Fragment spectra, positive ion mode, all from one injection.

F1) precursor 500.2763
67.055=21 [C5H7+];79.055=20 [C6H7+];81.071=22 [C6H9+];91.055=19 [C7H7+];93.070=24 [C7H9+];95.086=23 [C7H11+];97.065=11 [C6H9O+];105.070=16 [C8H9+];107.086=15 [C8H11+];109.102=10 [C8H13+];117.070=16 [C9H9+];119.086=27 [C9H11+];121.101=16 [C9H13+];129.055=19 [C6H9O3+];131.086=24 [C10H11+];133.101=15 [C10H13+];145.101=17 [C11H13+];147.117=11 [C11H15+];159.117=16 [C12H15+];201.164=17 [C15H21+];359.257=100;360.261=30
Annotation: Fragments are those of a lysophosphatidylethanolamine. Mass fits LPE 20:5, C25H42NO7P, as [M+H]+. It comes off at 13.7 min.

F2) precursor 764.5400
115.146=1;123.117=1;133.086=7;177.112=3;188.138=1;198.975=2;237.222=3;265.255=2;295.065=1;306.289=2;311.259=3;493.789=2;526.670=1;544.371=2;575.413=3;575.503=100 [C37H67O4+];576.507=46;577.518=10;586.781=1
Annotation: PG 34:2, C40H75O10P, [M+NH4]+; phosphatidylglycerol (or its isomer BMP) by its class-specific fragments. Sum composition; the individual chains are not resolved. It comes off at 14.6 min.

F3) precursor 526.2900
67.055=13 [C5H7+];79.055=10 [C6H7+];81.070=10 [C6H9+];91.055=11 [C7H7+];93.070=14 [C7H9+];95.086=9 [C7H11+];105.070=8 [C8H9+];107.086=9 [C8H11+];109.101=4;117.070=4 [C9H9+];119.086=9 [C9H11+];121.101=5 [C9H13+];131.085=9 [C10H11+];133.101=6 [C10H13+];145.101=5 [C11H13+];147.116=5 [C11H15+];159.117=5 [C12H15+];168.078=69 [C5H15NO3P+];169.082=4;184.073=6 [C5H15NO4P+];385.273=100;386.276=30
Annotation: Level 4: C27H45NO7P+. It comes off at 14.7 min.

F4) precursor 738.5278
59.050=14 [C3H7O+];69.071=2;81.070=6 [C6H9+];83.086=5 [C6H11+];87.045=5 [C4H7O2+];89.060=15;95.086=6 [C7H11+];97.102=5 [C7H13+];109.101=2;117.091=2;120.966=6;123.117=4 [C9H15+];133.086=11;164.008=9;177.112=5;237.221=9;239.237=6 [C16H31O+];311.257=4;549.487=100 [C35H65O4+];550.491=40;575.504=2;597.480=4
Annotation: phosphatidylglycerol (or its isomer BMP); PG 32:1; C38H73O10P; [M+NH4]+. It comes off at 14.6 min.

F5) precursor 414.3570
60.082=15 [C3H10N+];83.086=1;85.029=100 [C4H5O2+];86.032=3;95.086=2;109.101=1;123.117=2;137.132=1;144.101=3;235.241=1;355.284=14;356.287=4;414.357=89 [C24H48NO4+ precursor]
Annotation: Level 3: CAR 17:0 | C24H47NO4 | [M+H]+. The spectrum gives chain length, not branching or attachment site. It comes off at 15.4 min.

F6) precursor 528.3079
86.097=6 [C5H12N+];92.107=3;104.107=16 [C5H14NO+];133.086=1;184.073=100 [C5H15NO4P+];185.077=5;198.975=2;339.288=11;340.292=1;448.518=1;465.122=1;493.162=4
Annotation: Fragments are those of a lysophosphatidylcholine. Mass fits LPC 19:5, C27H46NO7P, as [M+H]+. Double-bond position and branching are not determined. It comes off at 13.5 min.

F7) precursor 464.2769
69.071=6 [C5H9+];81.070=8 [C6H9+];95.086=17 [C7H11+];97.102=6 [C7H13+];109.101=18 [C8H13+];120.966=10;121.101=7 [C9H13+];129.055=51 [C6H9O3+];133.101=7 [C10H13+];164.008=11;168.079=29 [C5H15NO3P+];175.149=6 [C13H19+];226.939=6;231.210=35 [C17H27+];300.262=20;311.260=6 [C19H35O3+];323.257=100;324.258=17;324.292=11;371.379=5;407.132=6;420.222=6
Annotation: lysophosphatidylethanolamine; LPE 17:2; C22H42NO7P; [M+H]+. The chain is known only by its carbons and double bonds. It comes off at 14.0 min.

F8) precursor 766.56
156.102=7 [C8H14NO2+];212.047=3;296.793=4;312.227=19;366.063=5;380.297=5 [C26H38NO+];410.088=32;411.092=7;443.203=5;512.267=4;577.518=100;578.521=46;581.193=5;652.231=5;653.239=6;722.308=6;723.306=4
Annotation: Level 4: C40H81NO10P+. It comes off at 10.4 min.

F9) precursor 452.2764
58.066=9 [C3H8N+];59.945=3;69.045=15;69.071=5 [C5H9+];73.029=7 [C3H5O2+];80.948=16;81.070=4 [C6H9+];83.050=5 [C5H7O+];89.060=8 [C4H9O2+];91.043=4;107.967=6;173.081=6 [C8H13O4+];219.174=45 [C15H23O+];220.177=6;292.999=4;297.242=38 [C18H33O3+];298.247=5;311.257=100;312.260=22;312.289=58 [C19H38NO2+];452.276=5 [C21H43NO7P+ precursor]
Annotation: LPE 16:1, C21H42NO7P, [M+H]+; lysophosphatidylethanolamine by its class-specific fragments. It comes off at 13.6 min.

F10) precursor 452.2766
62.061=13 [C2H8NO+];69.071=1;81.070=2;83.086=2;95.086=2;97.102=1;109.101=1;121.102=2;123.117=1;135.117=2;155.010=5 [C3H8O5P+];168.079=1;191.107=2;198.053=2;216.064=1;219.211=2;237.221=5 [C16H29O+];280.263=6;281.267=2;311.258=100;312.261=23
Annotation: Fragments are those of a lysophosphatidylethanolamine. Mass fits LPE 16:1, C21H42NO7P, as [M+H]+. It comes off at 14.5 min.

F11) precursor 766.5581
57.070=2;81.070=3;83.086=3;95.086=11 [C7H11+];109.102=6 [C8H13+];135.117=3;173.112=3;239.235=3;265.251=6;451.432=3;576.509=5;577.518=100;578.520=45
Annotation: Fragments are those of a phosphatidylglycerol (or its isomer BMP). Mass fits PG 34:1, C40H77O10P, as [M+NH4]+. It comes off at 11.9 min.

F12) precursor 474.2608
67.055=7 [C5H7+];73.029=8 [C3H5O2+];80.948=9;81.070=21 [C6H9+];95.087=6 [C7H11+];105.070=6 [C8H9+];119.086=8 [C9H11+];121.101=11 [C9H13+];133.100=8;161.132=13 [C12H17+];333.241=100;334.246=9;412.987=6;439.232=6
Annotation: [M+H]+ of LPE 18:4, C23H40NO7P (rule-based lipid annotation). It comes off at 13.0 min.

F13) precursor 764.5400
133.086=5;198.973=3;237.221=3;294.883=2;295.244=3;311.256=4;313.813=2;337.986=3;351.356=3;571.476=2;575.503=100 [C37H67O4+];576.506=50;577.523=5
Annotation: [M+NH4]+ of PG 34:2, C40H75O10P (rule-based lipid annotation). It comes off at 13.2 min.

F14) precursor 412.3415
57.071=2;60.082=17 [C3H10N+];62.061=3;71.086=3;75.045=2;85.029=100 [C4H5O2+];85.102=2;86.032=4;95.086=2;109.102=2;144.101=4;157.049=2;184.074=4;233.226=2;241.143=2;251.237=4 [C17H31O+];255.159=2;269.174=2;283.190=3;297.205=3;353.269=7 [C21H37O4+ (loss of C3H9N)];412.342=95 [C24H46NO4+ precursor]
Annotation: Level 3: CAR 17:1 | C24H45NO4 | [M+H]+. The chain is known only by its carbons and double bonds. It comes off at 14.2 min.

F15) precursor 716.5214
59.050=5 [C3H7O+];67.055=4;69.070=4;81.070=5 [C6H9+];83.086=8 [C6H11+];89.060=6;90.965=3;92.106=18;95.086=15 [C7H11+];97.102=6 [C7H13+];109.101=6 [C8H13+];121.101=13 [C9H13+];133.086=5;135.117=15 [C10H15+];200.227=3;251.237=4 [C17H31O+];265.253=6 [C18H33O+];371.159=4;575.503=100 [C37H67O4+];576.504=46;619.615=3;696.870=4
Annotation: Fragments are those of a phosphatidylethanolamine. Mass fits PE 34:2, C39H74NO8P, as [M+H]+. It comes off at 12.4 min.

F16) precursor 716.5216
59.050=12 [C3H7O+];67.055=6 [C5H7+];69.071=4;73.029=3;81.070=10 [C6H9+];83.086=8 [C6H11+];87.044=3;89.060=16;95.086=12 [C7H11+];97.102=10 [C7H13+];109.101=3;111.117=4;121.101=8 [C9H13+];133.086=7;135.117=8 [C10H15+];177.112=3;237.221=7;251.236=7;265.252=3;311.257=2;575.503=100;576.507=45
Annotation: Lipid: PE 34:2 (C39H74NO8P, [M+H]+). It comes off at 13.7 min.

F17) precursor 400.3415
60.082=13 [C3H10N+];73.029=3;85.029=100 [C4H5O2+];86.032=4;89.060=2;95.086=1 [C7H11+];97.102=1;109.102=1 [C8H13+];133.086=2;144.102=3 [C7H14NO2+];239.237=5 [C16H31O+];283.263=5;341.268=16;342.272=3;400.341=75 [C23H46NO4+ precursor]
Annotation: [M+H]+ of CAR 16:0, C23H45NO4; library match, given at the level the spectrum supports. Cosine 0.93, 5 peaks. It comes off at 14.9 min.

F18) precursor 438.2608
62.061=6 [C2H8NO+];69.045=6;69.071=2;80.948=8;82.945=2;83.086=2;89.060=3;92.107=3;95.086=2;107.967=2;109.101=2;121.101=2;129.055=2;133.086=2;135.117=2;137.068=7;149.133=2;155.010=3;297.242=100;298.245=23;383.308=24;421.361=18
Annotation: Lipid: LPE 15:1 (C20H40NO7P, [M+H]+). It comes off at 13.4 min.

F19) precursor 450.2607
67.055=6 [C5H7+];69.071=6 [C5H9+];81.070=10 [C6H9+];83.086=5 [C6H11+];95.086=18 [C7H11+];97.065=5 [C6H9O+];109.101=10 [C8H13+];113.060=7 [C6H9O2+];119.086=10 [C9H11+];121.101=7 [C9H13+];123.117=6 [C9H15+];129.055=63 [C6H9O3+];133.101=19 [C10H13+];135.117=9 [C10H15+];147.117=5 [C11H15+];151.148=6 [C11H19+];161.132=5 [C12H17+];217.195=45;218.198=8;235.205=13 [C16H27O+];309.242=100;310.245=24
Annotation: Lipid: LPE 16:2 (C21H40NO7P, [M+H]+). It comes off at 13.2 min.

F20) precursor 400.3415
60.082=15 [C3H10N+];73.029=4;85.029=100 [C4H5O2+];86.032=4;89.060=3;92.106=1;97.101=1;109.101=1;133.086=4;144.102=3;341.268=17;342.272=3;400.341=91 [C23H46NO4+ precursor]
Annotation: [M+H]+ of CAR 16:0, C23H45NO4 (rule-based lipid annotation). The spectrum gives chain length, not branching or attachment site. It comes off at 14.3 min.

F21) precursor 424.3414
60.081=20 [C3H10N+];69.071=3 [C5H9+];80.948=2;81.070=3 [C6H9+];83.086=4 [C6H11+];85.029=100 [C4H5O2+];86.032=3;89.060=4;92.099=3;95.085=2 [C7H11+];97.102=3 [C7H13+];107.086=2;109.102=3 [C8H13+];111.117=2 [C8H15+];123.117=2 [C9H15+];144.101=3 [C7H14NO2+];147.116=2;157.050=2 [C7H9O4+];161.131=2;245.226=4;263.236=3;424.341=86 [C25H46NO4+ precursor]
Annotation: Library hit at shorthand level: CAR 18:2 | C25H45NO4 | [M+H]+. The chain is known only by its carbons and double bonds. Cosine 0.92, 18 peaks. It comes off at 14.4 min.

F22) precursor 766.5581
69.070=6 [C5H9+];81.071=6 [C6H9+];83.086=7 [C6H11+];92.100=27;95.086=12 [C7H11+];126.885=5;165.165=5 [C12H21+];249.765=5;265.252=6;281.829=5;341.398=6;576.503=7;577.518=100;578.519=55;690.206=6
Annotation: phosphatidylglycerol (or its isomer BMP); PG 34:1; C40H77O10P; [M+NH4]+. It comes off at 11.1 min.

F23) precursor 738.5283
59.050=11 [C3H7O+];69.070=3;71.086=4;81.071=4;83.086=3;89.060=10;92.107=3;95.086=9 [C7H11+];97.102=3;109.101=3;120.966=3;123.117=3;133.086=8;135.117=3;164.008=9;177.112=3;237.221=12 [C16H29O+];239.237=6 [C16H31O+];549.403=3;549.487=100;550.492=36;597.483=3
Annotation: Lipid: PG 32:1 (C38H73O10P, [M+NH4]+). It comes off at 13.7 min.

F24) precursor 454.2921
57.071=2;58.066=2;62.061=10 [C2H8NO+];71.086=1;81.070=2;83.086=2;95.086=2;97.101=1;109.101=2;123.117=1;155.010=5 [C3H8O5P+];216.063=1;257.247=2;282.279=4;299.258=4;313.273=100;314.276=23;393.237=2
Annotation: Level 3: LPE 16:0 | C21H44NO7P | [M+H]+. It comes off at 15.4 min.

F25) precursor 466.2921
56.050=1;58.066=100 [C3H8N+];59.069=2;69.070=2;76.076=6 [C3H10NO+];81.070=3;83.086=2;95.086=3;97.102=2;111.117=1;121.101=2;123.117=1;135.117=2;149.132=2;156.042=2;230.078=2;311.258=72;312.261=16;325.273=36;326.276=8
Annotation: Lipid: LPE 17:1 (C22H44NO7P, [M+H]+). It comes off at 14.7 min.

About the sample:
Organism or sample type: Theonella swinhoei
Acquired on: Q Exactive
Preparation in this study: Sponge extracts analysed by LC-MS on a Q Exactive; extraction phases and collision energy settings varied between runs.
Material: sponge tissue
Project: Theonella swinhoei (white chemotype)
Repository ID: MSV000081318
